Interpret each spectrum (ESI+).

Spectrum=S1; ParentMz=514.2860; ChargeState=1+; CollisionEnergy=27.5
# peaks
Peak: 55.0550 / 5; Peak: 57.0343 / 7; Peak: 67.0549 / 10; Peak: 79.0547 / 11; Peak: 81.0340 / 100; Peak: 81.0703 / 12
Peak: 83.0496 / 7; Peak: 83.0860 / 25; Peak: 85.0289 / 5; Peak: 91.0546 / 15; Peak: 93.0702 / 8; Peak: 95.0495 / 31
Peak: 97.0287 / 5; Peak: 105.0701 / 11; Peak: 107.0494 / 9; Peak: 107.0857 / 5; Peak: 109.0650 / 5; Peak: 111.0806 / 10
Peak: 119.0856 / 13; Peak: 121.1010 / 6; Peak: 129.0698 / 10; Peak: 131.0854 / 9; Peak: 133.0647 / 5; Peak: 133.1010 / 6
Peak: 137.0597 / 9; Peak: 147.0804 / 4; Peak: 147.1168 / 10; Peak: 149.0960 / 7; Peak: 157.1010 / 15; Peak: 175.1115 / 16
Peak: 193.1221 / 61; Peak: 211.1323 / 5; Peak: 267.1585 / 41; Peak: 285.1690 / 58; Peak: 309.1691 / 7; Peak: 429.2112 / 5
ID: Likely formula C22H40O12 ([M+NH4]+, ion C22H44NO12+). Confidence 0.95.
Assigned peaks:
55.0550 C4H7+
57.0343 C3H5O+
67.0549 C5H7+
79.0547 C6H7+
81.0340 C5H5O+
81.0703 C6H9+
83.0496 C5H7O+
83.0860 C6H11+
85.0289 C4H5O2+
91.0546 C7H7+
93.0702 C7H9+
95.0495 C6H7O+
97.0287 C5H5O2+
105.0701 C8H9+
107.0494 C7H7O+
107.0857 C8H11+
109.0650 C7H9O+
111.0806 C7H11O+
119.0856 C9H11+
121.1010 C9H13+
129.0698 C10H9+
131.0854 C10H11+
133.0647 C9H9O+
133.1010 C10H13+
137.0597 C8H9O2+
147.0804 C10H11O+
147.1168 C11H15+
149.0960 C10H13O+
157.1010 C12H13+
175.1115 C12H15O+
193.1221 C12H17O2+
211.1323 C12H19O3+
267.1585 C15H23O4+
429.2112 C21H33O9+ loss of CH11NO3

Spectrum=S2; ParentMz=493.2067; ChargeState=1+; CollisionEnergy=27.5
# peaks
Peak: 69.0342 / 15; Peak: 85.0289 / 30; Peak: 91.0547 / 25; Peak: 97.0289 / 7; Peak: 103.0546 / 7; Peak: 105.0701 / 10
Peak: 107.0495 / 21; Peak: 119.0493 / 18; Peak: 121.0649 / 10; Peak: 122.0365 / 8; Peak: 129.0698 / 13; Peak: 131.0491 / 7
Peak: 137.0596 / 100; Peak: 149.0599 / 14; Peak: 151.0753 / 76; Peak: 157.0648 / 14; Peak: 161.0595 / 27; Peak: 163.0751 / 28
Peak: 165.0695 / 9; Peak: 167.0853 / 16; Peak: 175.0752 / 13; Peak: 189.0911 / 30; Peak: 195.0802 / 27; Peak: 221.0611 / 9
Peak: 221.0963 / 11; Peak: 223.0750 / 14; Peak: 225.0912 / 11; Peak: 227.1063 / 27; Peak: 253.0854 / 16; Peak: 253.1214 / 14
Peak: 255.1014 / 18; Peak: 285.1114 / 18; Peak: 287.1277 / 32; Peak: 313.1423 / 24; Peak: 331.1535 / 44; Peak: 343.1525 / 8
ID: Ion formula C25H33O10+; adduct and structure open. Confidence 0.96.
Assigned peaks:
69.0342 C4H5O+
85.0289 C4H5O2+
91.0547 C7H7+
97.0289 C5H5O2+
103.0546 C8H7+
105.0701 C8H9+
107.0495 C7H7O+
119.0493 C8H7O+
121.0649 C8H9O+
129.0698 C10H9+
131.0491 C9H7O+
137.0596 C8H9O2+
149.0599 C9H9O2+
151.0753 C9H11O2+
157.0648 C11H9O+
161.0595 C10H9O2+
163.0751 C10H11O2+
165.0695 C13H9+
167.0853 C13H11+
175.0752 C11H11O2+
189.0911 C12H13O2+
195.0802 C14H11O+
221.0963 C16H13O+
223.0750 C15H11O2+
225.0912 C15H13O2+
227.1063 C15H15O2+
253.0854 C16H13O3+
255.1014 C16H15O3+
285.1114 C17H17O4+
287.1277 C17H19O4+
331.1535 C19H23O5+

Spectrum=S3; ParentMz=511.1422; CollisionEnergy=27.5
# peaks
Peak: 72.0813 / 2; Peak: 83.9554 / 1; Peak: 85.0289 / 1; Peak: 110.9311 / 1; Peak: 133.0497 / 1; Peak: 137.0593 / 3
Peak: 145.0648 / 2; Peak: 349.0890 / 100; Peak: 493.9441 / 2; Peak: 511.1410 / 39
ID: Not annotated.

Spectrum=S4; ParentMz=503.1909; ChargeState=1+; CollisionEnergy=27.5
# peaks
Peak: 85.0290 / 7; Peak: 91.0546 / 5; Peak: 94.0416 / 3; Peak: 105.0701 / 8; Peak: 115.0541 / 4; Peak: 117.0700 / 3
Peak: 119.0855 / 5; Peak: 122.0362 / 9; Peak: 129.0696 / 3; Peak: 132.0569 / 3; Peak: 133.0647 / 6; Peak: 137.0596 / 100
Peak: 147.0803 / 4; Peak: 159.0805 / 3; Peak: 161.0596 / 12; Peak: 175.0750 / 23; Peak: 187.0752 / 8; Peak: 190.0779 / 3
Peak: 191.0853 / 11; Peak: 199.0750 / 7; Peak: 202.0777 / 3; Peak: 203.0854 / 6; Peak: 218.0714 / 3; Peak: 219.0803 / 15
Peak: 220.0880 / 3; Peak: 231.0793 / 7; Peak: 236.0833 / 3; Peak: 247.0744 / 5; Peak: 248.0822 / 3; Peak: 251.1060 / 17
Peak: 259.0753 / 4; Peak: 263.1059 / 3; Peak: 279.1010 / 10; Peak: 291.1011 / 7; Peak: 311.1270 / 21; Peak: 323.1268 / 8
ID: C26H32O11, seen as [M+H-H2O]+. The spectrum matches Dehydrodiconiferyl alcohol 4-O-beta-D-glucopyranoside, COc1cc(C2Oc3c(OC)cc(C=CCO)cc3C2CO)ccc1OC1OC(CO)C(O)C(O)C1O (MSI level 2). A positional isomer or stereoisomer could give the same spectrum.
Assigned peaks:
85.0290 C4H5O2+
105.0701 C8H9+
129.0696 C10H9+
133.0647 C9H9O+
137.0596 C8H9O2+
147.0803 C10H11O+
159.0805 C11H11O+
161.0596 C10H9O2+
175.0750 C11H11O2+
187.0752 C12H11O2+
191.0853 C15H11+
199.0750 C13H11O2+
203.0854 C16H11+
219.0803 C16H11O+
251.1060 C17H15O2+
259.0753 C18H11O2+
263.1059 C18H15O2+
279.1010 C18H15O3+
291.1011 C19H15O3+
311.1270 C19H19O4+
323.1268 C20H19O4+

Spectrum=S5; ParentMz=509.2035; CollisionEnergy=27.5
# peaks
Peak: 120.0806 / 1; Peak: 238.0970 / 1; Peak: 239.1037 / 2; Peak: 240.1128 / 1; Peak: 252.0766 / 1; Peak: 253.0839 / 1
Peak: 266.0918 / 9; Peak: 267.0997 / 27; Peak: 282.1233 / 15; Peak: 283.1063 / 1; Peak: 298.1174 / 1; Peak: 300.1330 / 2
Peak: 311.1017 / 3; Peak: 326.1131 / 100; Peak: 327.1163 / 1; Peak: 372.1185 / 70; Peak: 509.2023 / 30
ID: No confident match or formula.

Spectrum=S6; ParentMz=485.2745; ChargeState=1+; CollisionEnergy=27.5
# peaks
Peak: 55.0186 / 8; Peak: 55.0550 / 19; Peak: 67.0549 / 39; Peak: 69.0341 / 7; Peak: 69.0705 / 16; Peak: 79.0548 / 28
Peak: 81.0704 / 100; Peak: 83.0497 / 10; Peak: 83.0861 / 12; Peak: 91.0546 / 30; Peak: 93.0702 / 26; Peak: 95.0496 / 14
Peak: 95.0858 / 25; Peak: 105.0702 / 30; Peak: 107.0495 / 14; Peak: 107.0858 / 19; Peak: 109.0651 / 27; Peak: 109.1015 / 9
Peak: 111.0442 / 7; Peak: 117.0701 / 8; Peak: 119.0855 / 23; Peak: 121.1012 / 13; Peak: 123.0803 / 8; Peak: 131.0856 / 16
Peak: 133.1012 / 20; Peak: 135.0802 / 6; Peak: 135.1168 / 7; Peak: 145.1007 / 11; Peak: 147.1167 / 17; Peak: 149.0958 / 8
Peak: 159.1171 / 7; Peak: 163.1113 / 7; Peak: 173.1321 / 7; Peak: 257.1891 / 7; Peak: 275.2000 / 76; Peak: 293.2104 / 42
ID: Ion formula C25H41O9+; adduct and structure open. Confidence 0.96.
Assigned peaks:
55.0186 C3H3O+
55.0550 C4H7+
67.0549 C5H7+
69.0341 C4H5O+
69.0705 C5H9+
79.0548 C6H7+
81.0704 C6H9+
83.0497 C5H7O+
83.0861 C6H11+
91.0546 C7H7+
93.0702 C7H9+
95.0496 C6H7O+
95.0858 C7H11+
105.0702 C8H9+
107.0495 C7H7O+
107.0858 C8H11+
109.0651 C7H9O+
109.1015 C8H13+
111.0442 C6H7O2+
117.0701 C9H9+
119.0855 C9H11+
121.1012 C9H13+
123.0803 C8H11O+
131.0856 C10H11+
133.1012 C10H13+
135.0802 C9H11O+
135.1168 C10H15+
145.1007 C11H13+
147.1167 C11H15+
149.0958 C10H13O+
159.1171 C12H15+
163.1113 C11H15O+
173.1321 C13H17+
257.1891 C18H25O+
275.2000 C18H27O2+
293.2104 C18H29O3+

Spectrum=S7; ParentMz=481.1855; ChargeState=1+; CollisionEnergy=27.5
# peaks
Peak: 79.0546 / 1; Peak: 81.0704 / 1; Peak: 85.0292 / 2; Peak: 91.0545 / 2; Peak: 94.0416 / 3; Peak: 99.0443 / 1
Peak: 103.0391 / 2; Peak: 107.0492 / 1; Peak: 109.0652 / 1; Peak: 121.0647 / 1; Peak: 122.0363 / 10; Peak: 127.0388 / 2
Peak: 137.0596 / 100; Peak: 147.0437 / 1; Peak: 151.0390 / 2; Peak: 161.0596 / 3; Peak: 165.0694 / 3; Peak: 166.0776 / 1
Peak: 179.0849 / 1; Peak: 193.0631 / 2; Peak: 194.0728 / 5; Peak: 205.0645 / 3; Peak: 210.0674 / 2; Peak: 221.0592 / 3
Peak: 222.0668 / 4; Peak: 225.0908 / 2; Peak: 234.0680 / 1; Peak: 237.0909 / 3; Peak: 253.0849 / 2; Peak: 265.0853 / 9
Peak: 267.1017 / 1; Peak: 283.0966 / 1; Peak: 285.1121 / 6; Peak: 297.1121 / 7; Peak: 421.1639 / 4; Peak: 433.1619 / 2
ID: Ion formula C27H29O8+; adduct and structure open. Confidence 0.95.
Assigned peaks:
122.0363 C7H6O2+•
137.0596 C8H9O2+
265.0853 C17H13O3+
285.1121 C17H17O4+
297.1121 C18H17O4+

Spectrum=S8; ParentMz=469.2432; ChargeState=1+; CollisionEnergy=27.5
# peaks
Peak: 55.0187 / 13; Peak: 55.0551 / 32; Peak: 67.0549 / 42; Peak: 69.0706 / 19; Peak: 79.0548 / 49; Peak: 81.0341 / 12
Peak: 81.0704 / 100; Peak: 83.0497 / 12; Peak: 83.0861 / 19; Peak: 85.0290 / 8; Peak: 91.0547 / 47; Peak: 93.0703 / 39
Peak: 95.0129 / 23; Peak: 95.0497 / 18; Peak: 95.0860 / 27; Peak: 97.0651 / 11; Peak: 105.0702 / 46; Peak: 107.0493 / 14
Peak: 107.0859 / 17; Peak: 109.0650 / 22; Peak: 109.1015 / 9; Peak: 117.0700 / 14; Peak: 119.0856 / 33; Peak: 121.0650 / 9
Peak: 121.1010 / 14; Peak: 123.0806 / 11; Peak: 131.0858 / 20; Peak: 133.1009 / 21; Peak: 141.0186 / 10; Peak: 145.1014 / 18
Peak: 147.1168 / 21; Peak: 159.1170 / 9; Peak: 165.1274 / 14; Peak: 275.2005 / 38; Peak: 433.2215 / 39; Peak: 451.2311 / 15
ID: Ion formula C24H37O9+; adduct and structure open. Confidence 0.95.
Assigned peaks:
55.0187 C3H3O+
55.0551 C4H7+
67.0549 C5H7+
69.0706 C5H9+
79.0548 C6H7+
81.0341 C5H5O+
81.0704 C6H9+
83.0497 C5H7O+
83.0861 C6H11+
85.0290 C4H5O2+
91.0547 C7H7+
93.0703 C7H9+
95.0129 C5H3O2+
95.0497 C6H7O+
95.0860 C7H11+
97.0651 C6H9O+
105.0702 C8H9+
107.0493 C7H7O+
107.0859 C8H11+
109.0650 C7H9O+
109.1015 C8H13+
117.0700 C9H9+
119.0856 C9H11+
121.0650 C8H9O+
121.1010 C9H13+
123.0806 C8H11O+
131.0858 C10H11+
133.1009 C10H13+
141.0186 C6H5O4+
145.1014 C11H13+
147.1168 C11H15+
159.1170 C12H15+
165.1274 C11H17O+
275.2005 C18H27O2+
433.2215 C24H33O7+ loss of 2 H2O

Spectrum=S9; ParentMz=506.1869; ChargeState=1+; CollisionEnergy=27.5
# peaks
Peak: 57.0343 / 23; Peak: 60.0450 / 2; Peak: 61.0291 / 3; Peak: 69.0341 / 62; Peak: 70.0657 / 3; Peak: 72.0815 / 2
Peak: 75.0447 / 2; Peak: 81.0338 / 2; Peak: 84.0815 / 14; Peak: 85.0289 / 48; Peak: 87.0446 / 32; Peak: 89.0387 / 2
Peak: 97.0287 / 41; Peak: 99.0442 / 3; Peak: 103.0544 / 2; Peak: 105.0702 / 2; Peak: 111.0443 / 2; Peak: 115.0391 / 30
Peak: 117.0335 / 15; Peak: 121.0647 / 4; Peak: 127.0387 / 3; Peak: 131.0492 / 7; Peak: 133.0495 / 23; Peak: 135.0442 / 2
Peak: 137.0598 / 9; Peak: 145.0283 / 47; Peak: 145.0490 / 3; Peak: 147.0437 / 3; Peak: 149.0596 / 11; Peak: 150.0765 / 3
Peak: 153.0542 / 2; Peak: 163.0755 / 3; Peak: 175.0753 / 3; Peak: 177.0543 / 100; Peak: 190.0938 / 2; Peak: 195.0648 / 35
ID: Ion formula C21H32NO13+; adduct and structure open. Confidence 1.00.
Assigned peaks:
57.0343 C3H5O+
69.0341 C4H5O+
85.0289 C4H5O2+
87.0446 C4H7O2+
97.0287 C5H5O2+
115.0391 C5H7O3+
117.0335 C8H5O+
131.0492 C9H7O+
133.0495 C5H9O4+
137.0598 C8H9O2+
145.0283 C9H5O2+
149.0596 C9H9O2+
177.0543 C10H9O3+
195.0648 C10H11O4+

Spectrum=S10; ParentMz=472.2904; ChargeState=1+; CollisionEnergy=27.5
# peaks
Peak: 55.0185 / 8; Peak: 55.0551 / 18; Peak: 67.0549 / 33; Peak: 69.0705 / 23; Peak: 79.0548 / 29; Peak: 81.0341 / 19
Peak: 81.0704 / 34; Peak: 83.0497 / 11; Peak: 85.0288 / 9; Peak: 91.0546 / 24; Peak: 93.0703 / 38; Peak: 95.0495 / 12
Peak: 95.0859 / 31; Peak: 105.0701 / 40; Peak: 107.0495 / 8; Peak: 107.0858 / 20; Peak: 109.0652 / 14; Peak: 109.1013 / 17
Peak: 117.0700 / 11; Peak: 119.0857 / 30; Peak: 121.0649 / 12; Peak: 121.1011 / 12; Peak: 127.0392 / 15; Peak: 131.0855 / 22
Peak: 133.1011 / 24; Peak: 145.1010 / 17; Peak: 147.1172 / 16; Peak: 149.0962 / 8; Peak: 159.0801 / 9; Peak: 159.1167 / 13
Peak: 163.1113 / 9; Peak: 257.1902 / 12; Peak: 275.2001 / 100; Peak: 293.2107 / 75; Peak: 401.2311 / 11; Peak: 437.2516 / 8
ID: Likely formula C24H38O8 ([M+NH4]+, ion C24H42NO8+). Confidence 0.98.
Assigned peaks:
55.0185 C3H3O+
55.0551 C4H7+
67.0549 C5H7+
69.0705 C5H9+
79.0548 C6H7+
81.0341 C5H5O+
81.0704 C6H9+
83.0497 C5H7O+
85.0288 C4H5O2+
91.0546 C7H7+
93.0703 C7H9+
95.0495 C6H7O+
95.0859 C7H11+
105.0701 C8H9+
107.0495 C7H7O+
107.0858 C8H11+
109.0652 C7H9O+
109.1013 C8H13+
117.0700 C9H9+
119.0857 C9H11+
121.0649 C8H9O+
121.1011 C9H13+
127.0392 C6H7O3+
131.0855 C10H11+
133.1011 C10H13+
145.1010 C11H13+
147.1172 C11H15+
149.0962 C10H13O+
159.0801 C11H11O+
159.1167 C12H15+
163.1113 C11H15O+
257.1902 C18H25O+
275.2001 C18H27O2+
293.2107 C18H29O3+
401.2311 C24H33O5+ loss of H9NO3

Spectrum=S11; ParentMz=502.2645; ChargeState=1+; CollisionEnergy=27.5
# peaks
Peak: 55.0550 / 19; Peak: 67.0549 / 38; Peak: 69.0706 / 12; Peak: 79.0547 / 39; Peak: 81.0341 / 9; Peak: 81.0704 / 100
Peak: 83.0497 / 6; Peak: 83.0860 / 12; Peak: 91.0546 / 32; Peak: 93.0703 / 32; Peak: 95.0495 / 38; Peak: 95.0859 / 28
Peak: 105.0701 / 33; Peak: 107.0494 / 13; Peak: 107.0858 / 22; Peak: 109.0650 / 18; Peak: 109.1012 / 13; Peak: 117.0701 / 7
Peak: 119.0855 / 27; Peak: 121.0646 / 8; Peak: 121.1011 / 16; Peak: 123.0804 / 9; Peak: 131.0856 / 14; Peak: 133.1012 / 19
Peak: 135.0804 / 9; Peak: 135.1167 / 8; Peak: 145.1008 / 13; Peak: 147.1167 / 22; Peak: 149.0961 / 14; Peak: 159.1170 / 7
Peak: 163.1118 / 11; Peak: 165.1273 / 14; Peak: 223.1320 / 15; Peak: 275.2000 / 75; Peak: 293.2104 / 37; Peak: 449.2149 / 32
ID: Likely formula C24H36O10 ([M+NH4]+, ion C24H40NO10+). Confidence 0.95.
Assigned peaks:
55.0550 C4H7+
67.0549 C5H7+
69.0706 C5H9+
79.0547 C6H7+
81.0341 C5H5O+
81.0704 C6H9+
83.0497 C5H7O+
83.0860 C6H11+
91.0546 C7H7+
93.0703 C7H9+
95.0495 C6H7O+
95.0859 C7H11+
105.0701 C8H9+
107.0494 C7H7O+
107.0858 C8H11+
109.0650 C7H9O+
109.1012 C8H13+
117.0701 C9H9+
119.0855 C9H11+
121.0646 C8H9O+
121.1011 C9H13+
123.0804 C8H11O+
131.0856 C10H11+
133.1012 C10H13+
135.0804 C9H11O+
135.1167 C10H15+
145.1008 C11H13+
147.1167 C11H15+
149.0961 C10H13O+
159.1170 C12H15+
163.1118 C11H15O+
165.1273 C11H17O+
275.2000 C18H27O2+
293.2104 C18H29O3+

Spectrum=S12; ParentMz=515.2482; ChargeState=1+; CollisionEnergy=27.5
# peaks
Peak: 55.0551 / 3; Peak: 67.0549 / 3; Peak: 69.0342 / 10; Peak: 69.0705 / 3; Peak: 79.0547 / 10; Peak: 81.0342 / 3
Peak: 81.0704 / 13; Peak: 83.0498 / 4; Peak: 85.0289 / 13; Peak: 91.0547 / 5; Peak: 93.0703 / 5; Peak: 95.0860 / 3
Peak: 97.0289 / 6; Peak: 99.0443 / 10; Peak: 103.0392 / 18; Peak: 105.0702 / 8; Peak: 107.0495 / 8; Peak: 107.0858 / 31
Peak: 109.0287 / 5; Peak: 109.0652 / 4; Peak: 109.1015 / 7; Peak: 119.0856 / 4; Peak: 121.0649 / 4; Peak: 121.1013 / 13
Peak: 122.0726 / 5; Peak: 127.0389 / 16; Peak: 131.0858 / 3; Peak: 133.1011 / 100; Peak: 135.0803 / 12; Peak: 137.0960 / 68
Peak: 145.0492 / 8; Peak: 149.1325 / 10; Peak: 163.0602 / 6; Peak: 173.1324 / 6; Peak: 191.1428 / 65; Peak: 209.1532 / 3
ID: Ion formula C25H39O11+; adduct and structure open. Likely class: Saccharolipids. Confidence 1.00.
Assigned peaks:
69.0342 C4H5O+
79.0547 C6H7+
81.0704 C6H9+
83.0498 C5H7O+
85.0289 C4H5O2+
91.0547 C7H7+
93.0703 C7H9+
97.0289 C5H5O2+
99.0443 C5H7O2+
103.0392 C4H7O3+
105.0702 C8H9+
107.0495 C7H7O+
107.0858 C8H11+
109.0287 C6H5O2+
109.0652 C7H9O+
109.1015 C8H13+
121.1013 C9H13+
127.0389 C6H7O3+
133.1011 C10H13+
135.0803 C9H11O+
137.0960 C9H13O+
145.0492 C6H9O4+
149.1325 C11H17+
163.0602 C6H11O5+
173.1324 C13H17+
191.1428 C13H19O+

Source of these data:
Organism listed for the study: Cycas revoluta
Instrument: Q Exactive
Project: Reference metabolome of Cycas revoluta, several tissues, redundant spectra removed
